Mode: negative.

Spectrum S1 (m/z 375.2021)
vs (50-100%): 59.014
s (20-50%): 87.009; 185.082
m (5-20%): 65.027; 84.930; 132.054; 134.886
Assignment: Ion formula C18H31O8-; adduct and structure open. Confidence 0.96. tR 1584 s. Energy setting: 30.
Annotated peaks: 59.014: C2H3O2-; 87.009: C3H3O3-; 185.082: C9H13O4-

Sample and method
MS platform: Thermo Orbitrap ID-X Tribrid
Method: negative mode lipidomics, C18
Run type: pooled QC
This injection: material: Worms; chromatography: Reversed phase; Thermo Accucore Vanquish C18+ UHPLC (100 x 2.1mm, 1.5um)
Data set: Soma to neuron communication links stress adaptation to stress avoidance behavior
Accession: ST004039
